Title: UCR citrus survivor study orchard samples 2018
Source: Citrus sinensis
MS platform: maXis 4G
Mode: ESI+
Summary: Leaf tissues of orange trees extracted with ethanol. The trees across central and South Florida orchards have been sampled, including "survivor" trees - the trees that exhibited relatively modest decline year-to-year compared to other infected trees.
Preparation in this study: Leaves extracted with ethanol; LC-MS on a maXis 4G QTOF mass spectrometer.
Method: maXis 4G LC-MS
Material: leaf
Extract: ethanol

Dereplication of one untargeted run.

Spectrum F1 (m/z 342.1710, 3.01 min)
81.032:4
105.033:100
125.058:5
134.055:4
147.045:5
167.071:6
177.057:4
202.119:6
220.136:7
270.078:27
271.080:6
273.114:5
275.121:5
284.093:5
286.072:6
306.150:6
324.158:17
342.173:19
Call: Ion formula C20H24NO4+; adduct and structure open.
Fragment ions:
342.173 C20H24NO4+ (precursor)
306.150 C20H20NO2+ loss of 2 H2O
284.093 C16H14NO4+ loss of C4H10
270.078 C15H12NO4+ loss of C5H12
167.071 C9H11O3+ loss of C11H13NO
105.033 C7H5O+

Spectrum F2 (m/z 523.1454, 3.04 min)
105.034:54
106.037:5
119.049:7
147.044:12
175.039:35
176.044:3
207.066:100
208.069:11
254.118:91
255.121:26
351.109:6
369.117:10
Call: C24H27O13+; most likely C24H26O13 as [M+H]+. No structure assigned. Likely class: Organooxygen compounds.
Fragment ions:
369.117 C17H21O9+ loss of C7H6O4
351.109 C17H19O8+ loss of C7H8O5
207.066 C11H11O4+
175.039 C10H7O3+
147.044 C9H7O2+
119.049 C8H7O+
105.034 C7H5O+

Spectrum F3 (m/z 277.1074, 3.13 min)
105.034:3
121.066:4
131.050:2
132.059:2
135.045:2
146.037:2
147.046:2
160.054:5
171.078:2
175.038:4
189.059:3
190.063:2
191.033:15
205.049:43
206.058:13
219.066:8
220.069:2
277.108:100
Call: C15H17O5+; most likely C15H16O5 as [M+H]+. No structure assigned.
Fragment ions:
277.108 C15H17O5+ (precursor)
219.066 C12H11O4+ loss of C3H6O
206.058 C11H10O4+•
205.049 C11H9O4+ loss of C4H8O
191.033 C10H7O4+ loss of C5H10O
175.038 C10H7O3+ loss of C5H10O2
131.050 C9H7O+ loss of C6H10O4
105.034 C7H5O+ loss of C8H12O4

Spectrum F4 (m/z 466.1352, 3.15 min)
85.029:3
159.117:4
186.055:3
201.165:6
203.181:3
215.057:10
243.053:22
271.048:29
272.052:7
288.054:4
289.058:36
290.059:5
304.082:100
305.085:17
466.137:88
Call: C21H24NO11+; most likely C21H23NO11 as [M+H]+. No structure assigned. Likely class: Quinolines and derivatives.
Fragment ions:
466.137 C21H24NO11+ (precursor)
304.082 C15H14NO6+ loss of C6H10O5
289.058 C14H11NO6+•
271.048 C14H9NO5+•
243.053 C13H9NO4+•

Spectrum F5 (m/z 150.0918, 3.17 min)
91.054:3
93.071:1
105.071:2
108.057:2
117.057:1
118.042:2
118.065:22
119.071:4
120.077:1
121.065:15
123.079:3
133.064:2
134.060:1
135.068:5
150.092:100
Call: Ion formula C9H12NO+; adduct and structure open.
Fragment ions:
150.092 C9H12NO+ (precursor)
135.068 C8H9NO+•
134.060 C8H8NO+ loss of CH4
133.064 C9H9O+ loss of NH3
121.065 C8H9O+ loss of CH3N
118.065 C8H8N+ loss of CH4O
108.057 C7H8O+•
105.071 C8H9+ loss of CH3NO
91.054 C7H7+ loss of C2H5NO

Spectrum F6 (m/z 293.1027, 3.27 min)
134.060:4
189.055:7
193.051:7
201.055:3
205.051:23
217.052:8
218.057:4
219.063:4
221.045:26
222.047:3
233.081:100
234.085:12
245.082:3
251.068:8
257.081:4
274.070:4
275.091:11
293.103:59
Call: C15H17O6+; most likely C15H16O6 as [M+H]+. No structure assigned. Likely class: Coumarins and derivatives.
Fragment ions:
293.103 C15H17O6+ (precursor)
275.091 C15H15O5+ loss of H2O
257.081 C15H13O4+ loss of 2 H2O
233.081 C13H13O4+ loss of C2H4O2
221.045 C11H9O5+ loss of C4H8O
205.051 C11H9O4+ loss of C4H8O2
189.055 C11H9O3+ loss of C4H8O3
Candidates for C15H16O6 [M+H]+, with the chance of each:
32% Grandmarin, COc1cc2c(c3oc(=O)ccc13)C(O)C(O)C(C)(C)O2
68% not listed

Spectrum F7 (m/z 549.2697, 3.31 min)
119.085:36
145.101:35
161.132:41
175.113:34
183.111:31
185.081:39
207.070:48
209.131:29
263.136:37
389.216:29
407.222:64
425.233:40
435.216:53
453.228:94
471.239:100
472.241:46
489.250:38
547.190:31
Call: Ion formula C29H41O10+; adduct and structure open.
Fragment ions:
489.250 C27H37O8+ loss of C2H4O2
471.239 C27H35O7+ loss of C2H6O3
453.228 C27H33O6+ loss of C2H8O4
435.216 C27H31O5+ loss of C2H10O5
425.233 C26H33O5+ loss of C3H8O5
407.222 C26H31O4+ loss of C3H10O6
389.216 C19H33O8+ loss of C10H8O2
185.081 C9H13O4+
161.132 C12H17+
145.101 C11H13+
119.085 C9H11+
Candidates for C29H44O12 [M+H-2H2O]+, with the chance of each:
10% Ouabain, CC1OC(OC2CC(O)C3(CO)C4C(O)CC5(C)C(C6=CC(=O)OC6)CCC5(O)C4CCC3(O)C2)C(O)C(O)C1O
90% not listed

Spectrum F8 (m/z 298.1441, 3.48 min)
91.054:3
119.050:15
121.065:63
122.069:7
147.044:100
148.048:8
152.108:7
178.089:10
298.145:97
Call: Ion formula C18H20NO3+; adduct and structure open.
Fragment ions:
298.145 C18H20NO3+ (precursor)
152.108 C9H14NO+ loss of C9H6O2
147.044 C9H7O2+ loss of C9H13NO
121.065 C8H9O+ loss of C10H11NO2
119.050 C8H7O+ loss of C10H13NO2

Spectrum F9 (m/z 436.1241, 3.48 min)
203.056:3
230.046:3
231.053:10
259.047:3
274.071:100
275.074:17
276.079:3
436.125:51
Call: C20H22NO10+; most likely C20H21NO10 as [M+H]+. No structure assigned.
Fragment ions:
436.125 C20H22NO10+ (precursor)
274.071 C14H12NO5+ loss of C6H10O5

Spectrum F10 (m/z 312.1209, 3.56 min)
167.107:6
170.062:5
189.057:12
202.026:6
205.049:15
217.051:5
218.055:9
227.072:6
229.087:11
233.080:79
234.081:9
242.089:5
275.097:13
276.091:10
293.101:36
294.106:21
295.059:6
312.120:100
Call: C16H19NNaO4+; most likely C16H19NO4 as [M+Na]+. No structure assigned. Another ion of the same compound would help confirm this.
Fragment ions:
312.120 C16H19NNaO4+ (precursor)
233.080 C13H13O4+ loss of C3H6NNa
218.055 C10H11NaO4+•
205.049 C11H9O4+ loss of C5H10NNa
167.107 C10H15O2+ loss of C6H4NNaO2

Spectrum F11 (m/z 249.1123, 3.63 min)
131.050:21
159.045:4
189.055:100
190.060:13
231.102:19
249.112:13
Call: C14H17O4+; most likely C14H16O4 as [M+H]+. No structure assigned.
Fragment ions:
249.112 C14H17O4+ (precursor)
231.102 C14H15O3+ loss of H2O
189.055 C11H9O3+ loss of C3H8O
159.045 C10H7O2+ loss of C4H10O2
131.050 C9H7O+ loss of C5H10O3
Candidates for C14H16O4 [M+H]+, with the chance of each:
8% COc1ccc2ccc(=O)oc2c1CCC(C)O (in silico)
3% 7-hydroxy-8-(2-hydroxy-3-methylbutan-2-yl)chromen-2-one, CC(C)C(C)(O)c1c(O)ccc2ccc(=O)oc12
89% not listed

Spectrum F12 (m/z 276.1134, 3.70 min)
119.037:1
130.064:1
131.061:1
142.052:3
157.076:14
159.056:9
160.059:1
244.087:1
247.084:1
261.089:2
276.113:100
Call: C17H14N3O+; most likely C17H13N3O as [M+H]+. No structure assigned.
Fragment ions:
276.113 C17H14N3O+ (precursor)
261.089 C16H11N3O+•
159.056 C9H7N2O+ loss of C8H7N
157.076 C10H9N2+ loss of C7H5NO
142.052 C9H6N2+•
131.061 C8H7N2+ loss of C9H7NO
